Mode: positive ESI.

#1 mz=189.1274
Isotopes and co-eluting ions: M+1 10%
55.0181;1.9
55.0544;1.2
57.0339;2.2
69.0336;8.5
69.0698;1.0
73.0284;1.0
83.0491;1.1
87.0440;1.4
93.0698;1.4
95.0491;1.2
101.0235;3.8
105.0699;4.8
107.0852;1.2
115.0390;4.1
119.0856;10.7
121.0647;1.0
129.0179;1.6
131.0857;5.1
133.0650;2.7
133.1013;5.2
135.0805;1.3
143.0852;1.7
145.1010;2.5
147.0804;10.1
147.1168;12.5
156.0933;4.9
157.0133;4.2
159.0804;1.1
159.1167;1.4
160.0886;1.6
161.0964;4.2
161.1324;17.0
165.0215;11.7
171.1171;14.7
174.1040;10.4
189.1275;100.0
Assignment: Composition C13H17O+; not identified further. Possibly formed in the source. (p = 0.99). Retention 203 s. CE 30.
Peak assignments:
- 189.1275 C13H17O+ (precursor)
- 174.1040 C12H14O+•
- 171.1171 C13H15+
- 161.1324 C12H17+
- 161.0964 C11H13O+
- 159.1167 C12H15+
- 159.0804 C11H11O+
- 156.0933 C12H12+•
- 147.1168 C11H15+
- 147.0804 C10H11O+
- 145.1010 C11H13+
- 143.0852 C11H11+
- 135.0805 C9H11O+
- 133.1013 C10H13+
- 133.0650 C9H9O+
- 131.0857 C10H11+
- 121.0647 C8H9O+
- 119.0856 C9H11+
- 107.0852 C8H11+
- 105.0699 C8H9+
- 95.0491 C6H7O+
- 93.0698 C7H9+
- 83.0491 C5H7O+
- 69.0698 C5H9+
- 69.0336 C4H5O+
- 57.0339 C3H5O+
- 55.0544 C4H7+
- 55.0181 C3H3O+

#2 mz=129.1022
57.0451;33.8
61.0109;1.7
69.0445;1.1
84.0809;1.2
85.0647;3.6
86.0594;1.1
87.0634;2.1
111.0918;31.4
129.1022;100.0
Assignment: Composition C6H13N2O+; not identified further. (p = 0.99). Retention 203 s. CE 30.
Peak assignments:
- 129.1022 C6H13N2O+ (precursor)
- 111.0918 C6H11N2+
- 85.0647 C5H9O+
- 57.0451 C2H5N2+

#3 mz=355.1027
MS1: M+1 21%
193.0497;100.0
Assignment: Composition C16H19O9+; not identified further. (p = 1.00). Retention 204 s. CE 30.
Peak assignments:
- 193.0497 C10H9O4+

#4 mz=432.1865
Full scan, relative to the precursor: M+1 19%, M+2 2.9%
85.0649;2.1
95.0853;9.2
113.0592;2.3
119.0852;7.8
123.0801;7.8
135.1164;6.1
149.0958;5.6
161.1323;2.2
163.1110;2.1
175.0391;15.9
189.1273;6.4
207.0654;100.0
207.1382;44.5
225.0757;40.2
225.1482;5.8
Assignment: Ion C19H30NO10+, likely [M+NH4]+ of C19H26O10; structure open. (p = 0.98). Retention 204 s. CE 30.
Peak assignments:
- 225.1482 C13H21O3+
- 225.0757 C11H13O5+
- 207.1382 C13H19O2+
- 207.0654 C11H11O4+
- 189.1273 C13H17O+
- 175.0391 C10H7O3+
- 149.0958 C10H13O+
- 135.1164 C10H15+
- 123.0801 C8H11O+
- 119.0852 C9H11+
- 95.0853 C7H11+
Chance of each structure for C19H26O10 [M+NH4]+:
- CCOC1OC(COC(=O)C=Cc2cc(OC)c(O)c(OC)c2)C(O)C(O)C1O (in silico) (14%)
- CCOC1OC(CO)C(O)C(O)C1OC(=O)C=Cc1cc(OC)c(O)c(OC)c1 (5%)
- other (81%)

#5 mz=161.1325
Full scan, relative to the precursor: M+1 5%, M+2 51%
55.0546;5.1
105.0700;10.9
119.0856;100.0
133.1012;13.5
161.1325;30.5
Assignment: Composition C12H17+; not identified further. (p = 1.00). Retention 204 s. CE 30.
Peak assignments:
- 161.1325 C12H17+ (precursor)
- 133.1012 C10H13+
- 119.0856 C9H11+
- 105.0700 C8H9+
- 55.0546 C4H7+

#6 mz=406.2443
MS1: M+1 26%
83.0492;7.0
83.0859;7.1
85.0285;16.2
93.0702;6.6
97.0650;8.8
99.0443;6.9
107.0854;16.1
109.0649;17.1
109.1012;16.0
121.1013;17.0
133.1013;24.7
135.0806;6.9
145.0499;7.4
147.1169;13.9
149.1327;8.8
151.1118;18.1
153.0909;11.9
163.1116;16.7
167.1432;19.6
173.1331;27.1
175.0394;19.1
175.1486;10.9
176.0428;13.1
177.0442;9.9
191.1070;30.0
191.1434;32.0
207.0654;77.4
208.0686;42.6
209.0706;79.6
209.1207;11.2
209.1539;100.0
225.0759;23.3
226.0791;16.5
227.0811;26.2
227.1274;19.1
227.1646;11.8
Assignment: Ion C19H36NO8+, likely [M+NH4]+ of C19H32O8; structure open. (p = 0.98). Retention 205 s. CE 30.
Peak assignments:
- 227.1646 C13H23O3+
- 227.1274 C12H19O4+
- 209.1539 C13H21O2+
- 209.1207 C15H15N+•
- 207.0654 C11H11O4+
- 191.1434 C13H19O+
- 191.1070 C12H15O2+
- 175.1486 C13H19+
- 175.0394 C10H7O3+
- 173.1331 C13H17+
- 167.1432 C11H19O+
- 163.1116 C11H15O+
- 153.0909 C9H13O2+
- 151.1118 C10H15O+
- 149.1327 C11H17+
- 147.1169 C11H15+
- 145.0499 C6H9O4+
- 135.0806 C9H11O+
- 133.1013 C10H13+
- 121.1013 C9H13+
- 109.1012 C8H13+
- 109.0649 C7H9O+
- 107.0854 C8H11+
- 99.0443 C5H7O2+
- 97.0650 C6H9O+
- 93.0702 C7H9+
- 85.0285 C4H5O2+
- 83.0859 C6H11+
- 83.0492 C5H7O+

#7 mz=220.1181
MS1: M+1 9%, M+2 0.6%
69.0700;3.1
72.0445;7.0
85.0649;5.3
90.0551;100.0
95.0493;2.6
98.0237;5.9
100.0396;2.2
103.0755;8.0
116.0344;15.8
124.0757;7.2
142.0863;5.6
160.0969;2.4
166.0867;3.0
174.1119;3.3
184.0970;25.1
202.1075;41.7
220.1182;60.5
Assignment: [M+H]+, C9H17NO5, CC(C)(CO)C(O)C(=O)NCCC(=O)O, pantothenic acid [level 2]. Retention 205 s. CE 30.
Peak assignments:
- 220.1182 C9H18NO5+ (precursor)
- 202.1075 C9H16NO4+
- 184.0970 C9H14NO3+
- 174.1119 C8H16NO3+
- 166.0867 C9H12NO2+
- 160.0969 C7H14NO3+
- 142.0863 C7H12NO2+
- 124.0757 C7H10NO+
- 116.0344 C4H6NO3+
- 103.0755 C5H11O2+
- 100.0396 C4H6NO2+
- 98.0237 C4H4NO2+
- 95.0493 C6H7O+
- 90.0551 C3H8NO2+
- 85.0649 C5H9O+
- 72.0445 C3H6NO+
- 69.0700 C5H9+

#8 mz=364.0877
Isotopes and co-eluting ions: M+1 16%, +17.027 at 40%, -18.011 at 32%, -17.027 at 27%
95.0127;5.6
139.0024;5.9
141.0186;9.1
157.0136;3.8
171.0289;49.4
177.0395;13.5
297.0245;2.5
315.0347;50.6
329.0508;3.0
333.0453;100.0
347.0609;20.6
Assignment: Composition C13H18NO11+; not identified further. (p = 0.99). Retention 205 s. CE 30.
Peak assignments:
- 347.0609 C13H15O11+
- 333.0453 C12H13O11+
- 315.0347 C12H11O10+
- 177.0395 C6H9O6+
- 171.0289 C7H7O5+
- 141.0186 C6H5O4+
- 95.0127 C5H3O2+

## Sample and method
Organism: Arabidopsis thaliana
Mass spectrometer: Thermo Q Exactive HF hybrid Orbitrap
Material: plant tissue
Method: HILIC amide, positive mode
Study: Arabidopsis Nit1 knockout metabolomics
